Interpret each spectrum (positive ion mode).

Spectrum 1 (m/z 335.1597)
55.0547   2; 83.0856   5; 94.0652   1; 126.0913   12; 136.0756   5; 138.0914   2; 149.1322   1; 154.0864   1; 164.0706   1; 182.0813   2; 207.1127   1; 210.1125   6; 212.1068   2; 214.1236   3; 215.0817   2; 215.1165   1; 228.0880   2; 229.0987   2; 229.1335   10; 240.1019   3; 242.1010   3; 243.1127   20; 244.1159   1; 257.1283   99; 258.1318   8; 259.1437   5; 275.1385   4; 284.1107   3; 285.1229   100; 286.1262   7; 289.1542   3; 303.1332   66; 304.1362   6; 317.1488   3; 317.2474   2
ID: C17H23N2O5+; most likely C17H22N2O5 as [M+H]+. No structure assigned. Confidence 0.98. RT = 2.5 min.
Peaks: 303.1332 = C16H19N2O4+; 285.1229 = C16H17N2O3+; 275.1385 = C15H19N2O3+; 259.1437 = C15H19N2O2+; 257.1283 = C15H17N2O2+; 243.1127 = C14H15N2O2+; 229.1335 = C14H17N2O+; 210.1125 = C11H16NO3+; 136.0756 = C8H10NO+; 126.0913 = C7H12NO+; 83.0856 = C6H11+

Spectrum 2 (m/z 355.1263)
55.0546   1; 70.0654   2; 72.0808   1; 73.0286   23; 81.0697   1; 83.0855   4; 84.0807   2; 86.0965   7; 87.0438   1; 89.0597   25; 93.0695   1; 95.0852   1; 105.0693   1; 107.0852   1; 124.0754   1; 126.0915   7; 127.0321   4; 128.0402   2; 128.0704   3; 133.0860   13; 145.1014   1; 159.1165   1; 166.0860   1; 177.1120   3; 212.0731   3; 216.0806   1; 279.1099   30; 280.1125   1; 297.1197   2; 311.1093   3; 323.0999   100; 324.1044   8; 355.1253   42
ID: C17H20N2NaO5+; most likely C17H20N2O5 as [M+Na]+. No structure assigned. Another ion of the same compound would help confirm this. Confidence 0.90. RT = 2.5 min.
Peaks: 355.1253 = C17H20N2NaO5+ precursor; 323.0999 = C16H16N2NaO4+; 279.1099 = C15H16N2NaO2+; 126.0915 = C7H12NO+; 86.0965 = C5H12N+; 83.0855 = C6H11+; 73.0286 = C3H5O2+

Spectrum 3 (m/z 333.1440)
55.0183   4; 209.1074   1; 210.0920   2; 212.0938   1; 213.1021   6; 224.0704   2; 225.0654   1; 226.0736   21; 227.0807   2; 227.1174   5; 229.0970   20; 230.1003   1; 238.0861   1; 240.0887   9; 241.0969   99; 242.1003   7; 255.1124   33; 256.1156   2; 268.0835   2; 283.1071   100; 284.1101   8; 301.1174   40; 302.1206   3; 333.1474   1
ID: C17H21N2O5+; most likely C17H20N2O5 as [M+H]+. No structure assigned. Confidence 0.97. RT = 2.5 min.
Peaks: 333.1474 = C17H21N2O5+ precursor; 301.1174 = C16H17N2O4+; 283.1071 = C16H15N2O3+; 255.1124 = C15H15N2O2+; 241.0969 = C14H13N2O2+; 229.0970 = C13H13N2O2+; 227.1174 = C14H15N2O+; 226.0736 = C13H10N2O2+•; 213.1021 = C13H13N2O+; 55.0183 = C3H3O+

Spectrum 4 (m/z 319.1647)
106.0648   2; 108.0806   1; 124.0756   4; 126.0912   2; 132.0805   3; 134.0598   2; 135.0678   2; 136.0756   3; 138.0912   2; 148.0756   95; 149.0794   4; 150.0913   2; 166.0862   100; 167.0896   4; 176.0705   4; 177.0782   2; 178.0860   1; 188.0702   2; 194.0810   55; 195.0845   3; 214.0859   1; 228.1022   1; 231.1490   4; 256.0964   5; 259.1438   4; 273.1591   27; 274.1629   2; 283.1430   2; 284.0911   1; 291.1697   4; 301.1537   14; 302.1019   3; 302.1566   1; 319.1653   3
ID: Composition C17H23N2O4+; not identified further. Confidence 1.00. RT = 2.5 min.
Peaks: 319.1653 = C17H23N2O4+ precursor; 301.1537 = C17H21N2O3+; 273.1591 = C16H21N2O2+; 256.0964 = C15H14NO3+; 231.1490 = C14H19N2O+; 194.0810 = C10H12NO3+; 176.0705 = C10H10NO2+; 166.0862 = C9H12NO2+; 148.0756 = C9H10NO+; 124.0756 = C7H10NO+

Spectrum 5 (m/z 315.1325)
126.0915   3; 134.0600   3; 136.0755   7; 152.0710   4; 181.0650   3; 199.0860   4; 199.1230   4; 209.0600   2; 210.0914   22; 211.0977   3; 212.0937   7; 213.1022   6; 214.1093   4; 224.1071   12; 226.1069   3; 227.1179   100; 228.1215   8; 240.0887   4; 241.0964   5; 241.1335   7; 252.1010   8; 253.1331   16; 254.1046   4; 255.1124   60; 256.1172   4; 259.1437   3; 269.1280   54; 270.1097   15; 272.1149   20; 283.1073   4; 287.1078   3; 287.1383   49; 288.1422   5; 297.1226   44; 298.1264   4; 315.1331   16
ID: C17H19N2O4+; most likely C17H18N2O4 as [M+H]+. No structure assigned. Likely class: Tetrapyrroles and derivatives. Confidence 0.96. RT = 2.6 min.
Possible structures for C17H18N2O4 [M+H]+ (probability): C=CC1=C(C)C(=O)NC1=Cc1[nH]c(C=O)c(CCC(=O)O)c1C (0.18); C=CC1=C(C)C(=Cc2[nH]c(C=O)c(CCC(=O)O)c2C)NC1=O (0.09); none of these (0.73)
Peaks: 315.1331 = C17H19N2O4+ precursor; 297.1226 = C17H17N2O3+; 287.1383 = C16H19N2O3+; 272.1149 = C15H16N2O3+•; 269.1280 = C16H17N2O2+; 255.1124 = C15H15N2O2+; 253.1331 = C16H17N2O+; 252.1010 = C16H14NO2+; 241.1335 = C15H17N2O+; 241.0964 = C14H13N2O2+; 227.1179 = C14H15N2O+; 224.1071 = C15H14NO+; 213.1022 = C13H13N2O+; 210.0914 = C14H12NO+; 199.1230 = C13H15N2+; 199.0860 = C12H11N2O+; 136.0755 = C8H10NO+

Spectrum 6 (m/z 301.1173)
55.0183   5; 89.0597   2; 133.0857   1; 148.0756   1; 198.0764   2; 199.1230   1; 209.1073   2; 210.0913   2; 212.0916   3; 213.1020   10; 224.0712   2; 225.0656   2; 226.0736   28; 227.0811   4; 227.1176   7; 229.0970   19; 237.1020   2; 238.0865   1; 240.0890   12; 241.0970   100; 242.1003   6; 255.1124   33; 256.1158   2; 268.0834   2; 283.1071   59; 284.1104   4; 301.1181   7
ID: Composition C16H17N2O4+; not identified further. Confidence 1.00. May be an in-source fragment of scan 3. RT = 2.5 min.
Peaks: 301.1181 = C16H17N2O4+ precursor; 283.1071 = C16H15N2O3+; 255.1124 = C15H15N2O2+; 241.0970 = C14H13N2O2+; 240.0890 = C14H12N2O2+•; 229.0970 = C13H13N2O2+; 227.1176 = C14H15N2O+; 226.0736 = C13H10N2O2+•; 213.1020 = C13H13N2O+; 55.0183 = C3H3O+

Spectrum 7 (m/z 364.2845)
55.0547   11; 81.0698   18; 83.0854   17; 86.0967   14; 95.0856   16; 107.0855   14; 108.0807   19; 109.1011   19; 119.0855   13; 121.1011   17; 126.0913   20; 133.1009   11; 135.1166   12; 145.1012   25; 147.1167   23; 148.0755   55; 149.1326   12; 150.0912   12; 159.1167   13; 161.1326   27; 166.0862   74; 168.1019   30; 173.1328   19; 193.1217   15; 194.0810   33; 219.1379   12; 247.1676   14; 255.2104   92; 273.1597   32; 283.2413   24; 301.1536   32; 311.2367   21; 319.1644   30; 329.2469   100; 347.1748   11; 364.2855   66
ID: Composition C22H38NO3+; not identified further. Likely class: Steroids and steroid derivatives. Confidence 1.00. RT = 2.5 min.
Peaks: 364.2855 = C22H38NO3+ precursor; 329.2469 = C22H33O2+; 311.2367 = C22H31O+; 283.2413 = C21H31+; 255.2104 = C19H27+; 219.1379 = C14H19O2+; 194.0810 = C10H12NO3+; 193.1217 = C12H17O2+; 173.1328 = C13H17+; 168.1019 = C9H14NO2+; 166.0862 = C9H12NO2+; 161.1326 = C12H17+; 159.1167 = C12H15+; 150.0912 = C9H12NO+; 149.1326 = C11H17+; 147.1167 = C11H15+; 145.1012 = C11H13+; 135.1166 = C10H15+; 133.1009 = C10H13+; 121.1011 = C9H13+; 119.0855 = C9H11+; 109.1011 = C8H13+; 107.0855 = C8H11+; 95.0856 = C7H11+; 83.0854 = C6H11+; 81.0698 = C6H9+; 55.0547 = C4H7+

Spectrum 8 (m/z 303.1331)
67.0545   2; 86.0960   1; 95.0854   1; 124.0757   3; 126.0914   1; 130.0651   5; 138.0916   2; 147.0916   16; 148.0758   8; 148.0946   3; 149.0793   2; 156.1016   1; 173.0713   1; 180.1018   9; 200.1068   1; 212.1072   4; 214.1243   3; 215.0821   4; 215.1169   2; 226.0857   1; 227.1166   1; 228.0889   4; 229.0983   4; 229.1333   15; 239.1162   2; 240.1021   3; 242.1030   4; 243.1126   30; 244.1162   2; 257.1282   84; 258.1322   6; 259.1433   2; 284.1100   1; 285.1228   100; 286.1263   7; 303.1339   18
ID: Composition C16H19N2O4+; not identified further. Confidence 1.00. RT = 2.5 min.
Peaks: 303.1339 = C16H19N2O4+ precursor; 285.1228 = C16H17N2O3+; 257.1282 = C15H17N2O2+; 243.1126 = C14H15N2O2+; 229.1333 = C14H17N2O+; 229.0983 = C13H13N2O2+; 212.1072 = C14H14NO+; 180.1018 = C10H14NO2+; 148.0758 = C9H10NO+; 147.0916 = C9H11N2+; 130.0651 = C9H8N+

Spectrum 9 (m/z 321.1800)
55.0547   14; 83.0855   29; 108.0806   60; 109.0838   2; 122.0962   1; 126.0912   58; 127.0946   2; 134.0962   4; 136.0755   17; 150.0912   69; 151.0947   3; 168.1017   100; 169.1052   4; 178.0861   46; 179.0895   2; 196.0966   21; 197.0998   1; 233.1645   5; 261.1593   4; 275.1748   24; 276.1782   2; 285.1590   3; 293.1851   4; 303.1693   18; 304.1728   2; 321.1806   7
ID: Composition C17H25N2O4+; not identified further. Confidence 1.00. RT = 2.6 min.
Peaks: 321.1806 = C17H25N2O4+ precursor; 303.1693 = C17H23N2O3+; 293.1851 = C16H25N2O3+; 275.1748 = C16H23N2O2+; 261.1593 = C15H21N2O2+; 233.1645 = C14H21N2O+; 196.0966 = C10H14NO3+; 178.0861 = C10H12NO2+; 168.1017 = C9H14NO2+; 150.0912 = C9H12NO+; 136.0755 = C8H10NO+; 126.0912 = C7H12NO+; 108.0806 = C7H10N+; 83.0855 = C6H11+; 55.0547 = C4H7+

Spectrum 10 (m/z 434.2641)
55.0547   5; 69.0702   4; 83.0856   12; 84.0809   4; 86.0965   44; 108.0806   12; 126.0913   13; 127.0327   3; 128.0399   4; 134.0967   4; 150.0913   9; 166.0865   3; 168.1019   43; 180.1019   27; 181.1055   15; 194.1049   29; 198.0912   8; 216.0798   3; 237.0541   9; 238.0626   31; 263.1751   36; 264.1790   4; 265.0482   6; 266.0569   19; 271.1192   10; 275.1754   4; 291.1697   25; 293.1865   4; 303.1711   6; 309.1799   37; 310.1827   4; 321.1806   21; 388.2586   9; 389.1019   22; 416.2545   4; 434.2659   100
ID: Composition C23H36N3O5+; not identified further. Confidence 0.98. RT = 2.5 min.
Peaks: 434.2659 = C23H36N3O5+ precursor; 416.2545 = C23H34N3O4+; 388.2586 = C22H34N3O3+; 321.1806 = C17H25N2O4+; 309.1799 = C16H25N2O4+; 303.1711 = C17H23N2O3+; 293.1865 = C16H25N2O3+; 291.1697 = C16H23N2O3+; 275.1754 = C16H23N2O2+; 271.1192 = C16H17NO3+•; 263.1751 = C15H23N2O2+; 237.0541 = C15H9O3+; 216.0798 = C16H10N+; 198.0912 = C13H12NO+; 194.1049 = C10H14N2O2+•; 180.1019 = C10H14NO2+; 168.1019 = C9H14NO2+; 166.0865 = C9H12NO2+; 150.0913 = C9H12NO+; 134.0967 = C9H12N+; 126.0913 = C7H12NO+; 108.0806 = C7H10N+; 86.0965 = C5H12N+; 84.0809 = C5H10N+; 83.0856 = C6H11+; 69.0702 = C5H9+; 55.0547 = C4H7+

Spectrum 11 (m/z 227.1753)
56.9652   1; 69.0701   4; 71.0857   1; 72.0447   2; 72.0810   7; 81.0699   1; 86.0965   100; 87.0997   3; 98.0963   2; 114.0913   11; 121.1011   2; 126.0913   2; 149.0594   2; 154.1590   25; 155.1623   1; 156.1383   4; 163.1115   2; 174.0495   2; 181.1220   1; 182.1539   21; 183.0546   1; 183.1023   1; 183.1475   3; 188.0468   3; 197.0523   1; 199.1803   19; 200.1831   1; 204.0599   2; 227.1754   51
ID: Composition C12H23N2O2+; not identified further. Likely class: Carboxylic acids and derivatives. Confidence 1.00. RT = 2.5 min.
Peaks: 227.1754 = C12H23N2O2+ precursor; 199.1803 = C11H23N2O+; 182.1539 = C11H20NO+; 154.1590 = C10H20N+; 114.0913 = C6H12NO+; 86.0965 = C5H12N+; 72.0810 = C4H10N+

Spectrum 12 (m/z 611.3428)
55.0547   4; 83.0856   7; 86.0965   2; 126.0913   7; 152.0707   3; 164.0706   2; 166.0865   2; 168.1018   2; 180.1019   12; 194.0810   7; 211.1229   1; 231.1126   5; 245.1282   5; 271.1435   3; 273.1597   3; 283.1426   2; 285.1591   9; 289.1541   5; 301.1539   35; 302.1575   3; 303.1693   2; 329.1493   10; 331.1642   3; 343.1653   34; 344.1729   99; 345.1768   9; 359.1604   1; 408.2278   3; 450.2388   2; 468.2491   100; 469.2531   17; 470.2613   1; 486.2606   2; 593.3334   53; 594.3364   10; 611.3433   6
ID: C33H47N4O7+; most likely C33H46N4O7 as [M+H]+. No structure assigned. Likely class: Tetrapyrroles and derivatives. Confidence 0.97. RT = 2.5 min.
Peaks: 611.3433 = C33H47N4O7+ precursor; 593.3334 = C33H45N4O6+; 468.2491 = C26H34N3O5+; 344.1729 = C19H24N2O4+•; 343.1653 = C19H23N2O4+; 329.1493 = C18H21N2O4+; 301.1539 = C17H21N2O3+; 289.1541 = C16H21N2O3+; 285.1591 = C17H21N2O2+; 245.1282 = C14H17N2O2+; 231.1126 = C13H15N2O2+; 194.0810 = C10H12NO3+; 180.1019 = C10H14NO2+; 126.0913 = C7H12NO+; 83.0856 = C6H11+; 55.0547 = C4H7+

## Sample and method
Source given for the study: environmental samples
Acquired on: Q Exactive
Preparation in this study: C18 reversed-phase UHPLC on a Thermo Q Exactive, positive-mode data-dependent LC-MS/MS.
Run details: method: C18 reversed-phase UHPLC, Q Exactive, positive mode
Study: EMP 500 Metabolomics
Keywords: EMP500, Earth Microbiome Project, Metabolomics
